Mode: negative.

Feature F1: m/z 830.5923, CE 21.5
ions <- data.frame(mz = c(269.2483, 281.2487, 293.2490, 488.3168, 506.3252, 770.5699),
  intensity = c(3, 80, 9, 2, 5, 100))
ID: Head-group and chain ions give phosphatidylcholine: PC 18:1_18:1, C44H84NO8P, [M+HCOO]-. Eluted at 15.6 min.
Fragment ions: 281.2487 C18H33O2-; 293.2490 C19H33O2-; 506.3252 C25H49NO7P-; 770.5699 C43H81NO8P-

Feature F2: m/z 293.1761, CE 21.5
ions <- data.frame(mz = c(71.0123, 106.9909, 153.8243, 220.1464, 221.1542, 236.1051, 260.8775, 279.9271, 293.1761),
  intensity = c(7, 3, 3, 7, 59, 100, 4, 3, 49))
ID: Likely formula C17H26O4 ([M-H]-, ion C17H25O4-). Eluted at 15.6 min.
Chance of each structure for C17H26O4 [M-H]-: 0.37 CC(C)(C)C1=CC(O)(CCC(=O)O)C=C(C(C)(C)C)C1=O; 0.04 CCOC(=O)C1=CC(O)(C(C)(C)C)C(=O)C(C(C)(C)C)=C1; 0.04 (3,5-ditert-butyl-4-hydroxyphenyl) 3-hydroxypropanoate, CC(C)(C)c1cc(OC(=O)CCO)cc(C(C)(C)C)c1O; 0.55 none of these
Fragment ions: 221.1542 C14H21O2-; 236.1051 C13H16O4-•; 293.1761 precursor

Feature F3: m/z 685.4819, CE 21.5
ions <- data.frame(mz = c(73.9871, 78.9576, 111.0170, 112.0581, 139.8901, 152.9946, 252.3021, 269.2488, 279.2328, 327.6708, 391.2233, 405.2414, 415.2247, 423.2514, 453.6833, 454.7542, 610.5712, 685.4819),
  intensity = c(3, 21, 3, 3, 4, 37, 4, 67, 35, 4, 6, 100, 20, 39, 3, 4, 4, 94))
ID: Level 3: PA 17:0_18:2 | C38H71O8P | [M-H]-. Eluted at 15.9 min.
Fragment ions: 269.2488 C17H33O2-; 279.2328 C18H31O2-; 405.2414 C20H38O6P-; 415.2247 C21H36O6P-; 423.2514 C20H40O7P-; 685.4819 precursor

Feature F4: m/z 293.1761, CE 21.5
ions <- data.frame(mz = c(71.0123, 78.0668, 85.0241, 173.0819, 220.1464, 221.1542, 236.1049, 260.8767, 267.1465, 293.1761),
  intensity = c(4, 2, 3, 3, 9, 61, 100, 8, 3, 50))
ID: Ion formula C17H25O4-; adduct and structure open. Eluted at 15.4 min.
Fragment ions: 221.1542 C14H21O2-; 236.1049 C13H16O4-•; 293.1761 precursor

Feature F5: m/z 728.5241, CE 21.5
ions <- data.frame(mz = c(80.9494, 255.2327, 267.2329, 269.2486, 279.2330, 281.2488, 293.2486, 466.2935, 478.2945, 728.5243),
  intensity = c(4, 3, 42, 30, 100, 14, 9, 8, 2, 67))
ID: [M-H]- of PE 35:2, C40H76NO8P (rule-based lipid annotation). Eluted at 15.5 min.
Fragment ions: 267.2329 C17H31O2-; 269.2486 C17H33O2-; 279.2330 C18H31O2-; 281.2488 C18H33O2-; 293.2486 C19H33O2-; 466.2935 C22H45NO7P-; 728.5243 precursor

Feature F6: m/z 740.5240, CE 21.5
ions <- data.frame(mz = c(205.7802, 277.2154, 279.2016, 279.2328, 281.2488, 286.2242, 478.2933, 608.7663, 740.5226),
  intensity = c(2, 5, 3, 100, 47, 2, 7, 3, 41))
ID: Likely formula C41H76NO8P ([M-H]-, ion C41H75NO8P-). Eluted at 14.9 min.
Fragment ions: 279.2328 C18H31O2-; 281.2488 C18H33O2-; 478.2933 C23H45NO7P-; 740.5226 precursor

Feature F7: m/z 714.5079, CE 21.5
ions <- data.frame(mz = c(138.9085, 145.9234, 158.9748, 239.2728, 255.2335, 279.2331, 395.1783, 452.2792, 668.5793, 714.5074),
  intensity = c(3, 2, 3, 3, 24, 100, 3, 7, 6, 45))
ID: Likely formula C39H74NO8P ([M-H]-, ion C39H73NO8P-). Likely class: Glycerophospholipids. Eluted at 15.2 min.
Fragment ions: 255.2335 C16H31O2-; 279.2331 C18H31O2-; 452.2792 C21H43NO7P-; 714.5074 precursor

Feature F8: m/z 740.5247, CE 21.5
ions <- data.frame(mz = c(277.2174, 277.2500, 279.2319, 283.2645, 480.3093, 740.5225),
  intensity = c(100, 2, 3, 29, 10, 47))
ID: phosphatidylethanolamine; PE 18:0_18:3; C41H76NO8P; [M-H]-. Eluted at 15.3 min.
Fragment ions: 277.2174 C18H29O2-; 283.2645 C18H35O2-; 480.3093 C23H47NO7P-; 740.5225 precursor

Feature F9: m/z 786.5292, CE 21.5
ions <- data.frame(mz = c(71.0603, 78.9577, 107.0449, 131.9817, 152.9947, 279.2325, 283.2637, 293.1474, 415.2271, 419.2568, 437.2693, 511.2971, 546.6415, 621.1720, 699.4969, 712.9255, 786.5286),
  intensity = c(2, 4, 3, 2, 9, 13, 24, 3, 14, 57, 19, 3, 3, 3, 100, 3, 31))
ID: Level 3: PS 18:0_18:2 | C42H78NO10P | [M-H]-. Eluted at 14.9 min.
Fragment ions: 279.2325 C18H31O2-; 283.2637 C18H35O2-; 415.2271 C28H31O3-; 419.2568 C21H40O6P-; 437.2693 C24H40NO4P-•; 699.4969 C39H72O8P-; 786.5286 precursor

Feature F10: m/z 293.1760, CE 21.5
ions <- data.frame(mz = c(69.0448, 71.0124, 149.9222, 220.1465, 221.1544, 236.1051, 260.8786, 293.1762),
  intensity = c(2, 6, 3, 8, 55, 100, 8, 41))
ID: Ion formula C17H25O4-; adduct and structure open. Eluted at 15.8 min.
Fragment ions: 221.1544 C14H21O2-; 236.1051 C13H16O4-•; 293.1762 precursor

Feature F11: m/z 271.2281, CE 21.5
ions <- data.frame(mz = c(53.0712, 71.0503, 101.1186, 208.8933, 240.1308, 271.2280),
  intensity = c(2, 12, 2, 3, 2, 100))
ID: Ion formula C16H31O3-; adduct and structure open. Eluted at 16.0 min.
Fragment ions: 71.0503 C4H7O-; 271.2280 precursor

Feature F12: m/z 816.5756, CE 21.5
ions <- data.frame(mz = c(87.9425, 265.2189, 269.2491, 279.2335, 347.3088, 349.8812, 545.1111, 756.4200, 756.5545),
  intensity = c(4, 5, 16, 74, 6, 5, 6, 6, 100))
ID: Level 3: PC 17:0_18:2 | C43H82NO8P | [M+HCOO]-. Double-bond positions are not determined. Eluted at 15.3 min.
Fragment ions: 269.2491 C17H33O2-; 279.2335 C18H31O2-; 756.5545 C42H79NO8P-

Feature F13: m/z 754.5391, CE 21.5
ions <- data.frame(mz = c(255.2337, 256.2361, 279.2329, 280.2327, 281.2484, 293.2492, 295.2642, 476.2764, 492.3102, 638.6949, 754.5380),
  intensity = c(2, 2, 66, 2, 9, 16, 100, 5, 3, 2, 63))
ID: Likely formula C42H78NO8P ([M-H]-, ion C42H77NO8P-). Likely class: Glycerophospholipids. Eluted at 15.4 min.
Fragment ions: 279.2329 C18H31O2-; 281.2484 C18H33O2-; 293.2492 C19H33O2-; 295.2642 C19H35O2-; 754.5380 precursor

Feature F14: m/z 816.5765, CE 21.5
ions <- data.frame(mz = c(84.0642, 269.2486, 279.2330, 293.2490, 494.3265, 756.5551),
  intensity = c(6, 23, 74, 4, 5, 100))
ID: Lipid: PC 17:0_18:2 (C43H82NO8P, [M+HCOO]-). Double-bond positions are not determined. Eluted at 14.9 min.
Fragment ions: 269.2486 C17H33O2-; 279.2330 C18H31O2-; 494.3265 C24H49NO7P-; 756.5551 C42H79NO8P-

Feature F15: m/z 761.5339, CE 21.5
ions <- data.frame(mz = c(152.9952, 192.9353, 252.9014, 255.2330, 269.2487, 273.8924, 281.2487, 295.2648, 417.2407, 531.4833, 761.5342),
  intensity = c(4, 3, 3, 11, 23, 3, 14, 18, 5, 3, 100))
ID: Level 3: PG 35:1 | C41H79O10P | [M-H]-. Eluted at 15.4 min.
Fragment ions: 152.9952 C3H6O5P-; 255.2330 C16H31O2-; 269.2487 C17H33O2-; 281.2487 C18H33O2-; 295.2648 C19H35O2-; 417.2407 C21H38O6P-; 761.5342 precursor

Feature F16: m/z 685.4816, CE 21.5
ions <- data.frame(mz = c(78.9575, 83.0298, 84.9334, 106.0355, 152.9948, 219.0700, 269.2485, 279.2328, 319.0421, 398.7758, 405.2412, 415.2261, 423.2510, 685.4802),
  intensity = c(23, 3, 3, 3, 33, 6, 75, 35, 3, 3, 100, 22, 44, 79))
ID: Fragments are those of a phosphatidic acid. Mass fits PA 17:0_18:2, C38H71O8P, as [M-H]-. Eluted at 15.3 min.
Fragment ions: 152.9948 C3H6O5P-; 269.2485 C17H33O2-; 279.2328 C18H31O2-; 405.2412 C20H38O6P-; 415.2261 C21H36O6P-; 423.2510 C20H40O7P-; 685.4802 precursor

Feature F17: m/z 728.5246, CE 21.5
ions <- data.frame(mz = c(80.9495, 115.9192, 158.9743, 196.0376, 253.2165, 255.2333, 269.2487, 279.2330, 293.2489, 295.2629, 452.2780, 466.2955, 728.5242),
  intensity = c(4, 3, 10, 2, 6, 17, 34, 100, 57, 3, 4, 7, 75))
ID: Level 3: PE 35:2 | C40H76NO8P | [M-H]-. Eluted at 15.2 min.
Fragment ions: 253.2165 C16H29O2-; 255.2333 C16H31O2-; 269.2487 C17H33O2-; 279.2330 C18H31O2-; 293.2489 C19H33O2-; 452.2780 C21H43NO7P-; 728.5242 precursor

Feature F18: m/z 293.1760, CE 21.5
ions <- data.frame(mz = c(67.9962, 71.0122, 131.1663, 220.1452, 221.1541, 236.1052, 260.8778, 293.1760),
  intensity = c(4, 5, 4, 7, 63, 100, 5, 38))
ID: Likely formula C17H26O4 ([M-H]-, ion C17H25O4-). Eluted at 14.8 min.
Chance of each structure for C17H26O4 [M-H]-: 0.37 CC(C)(C)C1=CC(O)(CCC(=O)O)C=C(C(C)(C)C)C1=O; 0.04 CCOC(=O)C1=CC(O)(C(C)(C)C)C(=O)C(C(C)(C)C)=C1; 0.04 (3,5-ditert-butyl-4-hydroxyphenyl) 3-hydroxypropanoate, CC(C)(C)c1cc(OC(=O)CCO)cc(C(C)(C)C)c1O; 0.55 none of these
Fragment ions: 221.1541 C14H21O2-; 236.1052 C13H16O4-•; 293.1760 precursor

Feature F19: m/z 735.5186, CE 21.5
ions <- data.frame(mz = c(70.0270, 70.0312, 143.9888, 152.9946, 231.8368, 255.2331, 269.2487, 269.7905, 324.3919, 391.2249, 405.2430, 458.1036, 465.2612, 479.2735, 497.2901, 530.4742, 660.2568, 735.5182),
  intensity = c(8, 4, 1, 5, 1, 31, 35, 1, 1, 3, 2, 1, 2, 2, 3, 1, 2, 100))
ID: phosphatidylglycerol (or its isomer BMP); PG 16:0_17:0; C39H77O10P; [M-H]-. Eluted at 15.1 min.
Fragment ions: 255.2331 C16H31O2-; 269.2487 C17H33O2-; 391.2249 C19H36O6P-; 465.2612 C22H42O8P-; 735.5182 precursor

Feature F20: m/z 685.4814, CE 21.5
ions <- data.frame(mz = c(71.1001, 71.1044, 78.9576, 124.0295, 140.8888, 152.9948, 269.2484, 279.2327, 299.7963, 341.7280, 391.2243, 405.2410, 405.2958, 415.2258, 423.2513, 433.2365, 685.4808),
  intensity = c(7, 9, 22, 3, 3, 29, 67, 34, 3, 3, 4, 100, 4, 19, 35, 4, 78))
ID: [M-H]- of PA 17:0_18:2, C38H71O8P (rule-based lipid annotation). Eluted at 15.7 min.
Fragment ions: 269.2484 C17H33O2-; 279.2327 C18H31O2-; 405.2410 C20H38O6P-; 415.2258 C21H36O6P-; 423.2513 C20H40O7P-; 433.2365 C21H38O7P-; 685.4808 precursor

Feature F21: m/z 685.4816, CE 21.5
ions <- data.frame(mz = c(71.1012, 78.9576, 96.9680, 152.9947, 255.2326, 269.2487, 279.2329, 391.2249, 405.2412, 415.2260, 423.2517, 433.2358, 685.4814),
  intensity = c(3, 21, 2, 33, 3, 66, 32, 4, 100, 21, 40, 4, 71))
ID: phosphatidic acid; PA 17:0_18:2; C38H71O8P; [M-H]-. Eluted at 15.0 min.
Fragment ions: 269.2487 C17H33O2-; 279.2329 C18H31O2-; 391.2249 C19H36O6P-; 405.2412 C20H38O6P-; 415.2260 C21H36O6P-; 423.2517 C20H40O7P-; 433.2358 C21H38O7P-; 685.4814 precursor

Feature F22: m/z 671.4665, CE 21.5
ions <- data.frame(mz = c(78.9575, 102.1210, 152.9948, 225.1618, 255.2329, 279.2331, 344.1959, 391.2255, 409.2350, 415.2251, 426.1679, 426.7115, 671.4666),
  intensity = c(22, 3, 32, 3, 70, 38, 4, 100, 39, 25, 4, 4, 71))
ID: phosphatidic acid; PA 16:0_18:2; C37H69O8P; [M-H]-. Double-bond positions are not determined. Eluted at 15.3 min.
Fragment ions: 255.2329 C16H31O2-; 279.2331 C18H31O2-; 391.2255 C19H36O6P-; 409.2350 C19H38O7P-; 415.2251 C21H36O6P-; 671.4666 precursor

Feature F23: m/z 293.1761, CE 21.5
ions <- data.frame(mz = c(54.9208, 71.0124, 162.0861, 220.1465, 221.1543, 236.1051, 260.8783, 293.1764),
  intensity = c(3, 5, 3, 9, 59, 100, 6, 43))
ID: Likely formula C17H26O4 ([M-H]-, ion C17H25O4-). Eluted at 15.0 min.
Chance of each structure for C17H26O4 [M-H]-: 0.37 CC(C)(C)C1=CC(O)(CCC(=O)O)C=C(C(C)(C)C)C1=O; 0.04 CCOC(=O)C1=CC(O)(C(C)(C)C)C(=O)C(C(C)(C)C)=C1; 0.04 (3,5-ditert-butyl-4-hydroxyphenyl) 3-hydroxypropanoate, CC(C)(C)c1cc(OC(=O)CCO)cc(C(C)(C)C)c1O; 0.55 none of these
Fragment ions: 221.1543 C14H21O2-; 236.1051 C13H16O4-•; 293.1764 precursor

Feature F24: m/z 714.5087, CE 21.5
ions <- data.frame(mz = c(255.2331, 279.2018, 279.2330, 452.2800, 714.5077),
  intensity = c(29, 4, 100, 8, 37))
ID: Likely formula C39H74NO8P ([M-H]-, ion C39H73NO8P-). Likely class: Glycerophospholipids. Eluted at 15.0 min.
Fragment ions: 255.2331 C16H31O2-; 279.2330 C18H31O2-; 714.5077 precursor

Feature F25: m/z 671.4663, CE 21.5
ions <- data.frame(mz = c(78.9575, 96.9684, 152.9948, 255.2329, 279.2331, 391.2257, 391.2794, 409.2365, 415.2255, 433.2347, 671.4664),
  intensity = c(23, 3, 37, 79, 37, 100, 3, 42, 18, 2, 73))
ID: phosphatidic acid; PA 16:0_18:2; C37H69O8P; [M-H]-. Eluted at 15.0 min.
Fragment ions: 152.9948 C3H6O5P-; 255.2329 C16H31O2-; 279.2331 C18H31O2-; 391.2257 C19H36O6P-; 409.2365 C19H38O7P-; 415.2255 C21H36O6P-; 671.4664 precursor

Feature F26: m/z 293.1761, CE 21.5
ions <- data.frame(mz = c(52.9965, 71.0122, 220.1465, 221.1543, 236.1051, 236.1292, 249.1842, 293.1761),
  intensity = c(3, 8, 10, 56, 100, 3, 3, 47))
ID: Ion formula C17H25O4-; adduct and structure open. Eluted at 15.2 min.
Fragment ions: 220.1465 C14H20O2-•; 221.1543 C14H21O2-; 236.1051 C13H16O4-•; 293.1761 precursor

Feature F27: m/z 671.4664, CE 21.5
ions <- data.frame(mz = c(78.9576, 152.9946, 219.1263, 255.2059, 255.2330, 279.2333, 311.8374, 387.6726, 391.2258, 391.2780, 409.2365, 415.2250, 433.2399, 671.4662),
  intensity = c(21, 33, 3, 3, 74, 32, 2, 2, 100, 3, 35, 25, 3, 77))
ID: Head-group and chain ions give phosphatidic acid: PA 16:0_18:2, C37H69O8P, [M-H]-. Eluted at 15.5 min.
Fragment ions: 255.2330 C16H31O2-; 279.2333 C18H31O2-; 391.2258 C19H36O6P-; 409.2365 C19H38O7P-; 415.2250 C21H36O6P-; 671.4662 precursor

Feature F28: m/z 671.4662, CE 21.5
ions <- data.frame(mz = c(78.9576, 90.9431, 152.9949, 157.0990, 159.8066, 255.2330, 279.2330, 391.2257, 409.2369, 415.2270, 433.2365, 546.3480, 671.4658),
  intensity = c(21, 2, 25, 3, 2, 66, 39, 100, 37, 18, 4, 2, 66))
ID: Lipid: PA 16:0_18:2 (C37H69O8P, [M-H]-). Eluted at 15.7 min.
Fragment ions: 152.9949 C3H6O5P-; 255.2330 C16H31O2-; 279.2330 C18H31O2-; 391.2257 C19H36O6P-; 409.2369 C19H38O7P-; 433.2365 C21H38O7P-; 671.4658 precursor

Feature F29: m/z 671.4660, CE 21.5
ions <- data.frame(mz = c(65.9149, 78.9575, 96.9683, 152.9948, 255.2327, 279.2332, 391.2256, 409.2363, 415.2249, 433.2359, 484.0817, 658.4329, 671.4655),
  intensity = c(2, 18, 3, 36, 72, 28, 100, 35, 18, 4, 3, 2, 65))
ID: Fragments are those of a phosphatidic acid. Mass fits PA 16:0_18:2, C37H69O8P, as [M-H]-. Eluted at 15.9 min.
Fragment ions: 152.9948 C3H6O5P-; 255.2327 C16H31O2-; 279.2332 C18H31O2-; 391.2256 C19H36O6P-; 409.2363 C19H38O7P-; 415.2249 C21H36O6P-; 433.2359 C21H38O7P-; 671.4655 precursor

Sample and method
Organism or sample type: Solanum lycopersicum
Acquired on: Thermo Q Exactive Plus Orbitrap
Run details: material: roots; treatment: control (no waterlogging); method: C30 reversed phase, negative mode; strain: Moneymaker; extract: isopropanol/chloroform/methanol lipid extraction; chromatography: Reversed phase; Thermo Accucore C30 (150 x 2.1mm,2.6um)
Project: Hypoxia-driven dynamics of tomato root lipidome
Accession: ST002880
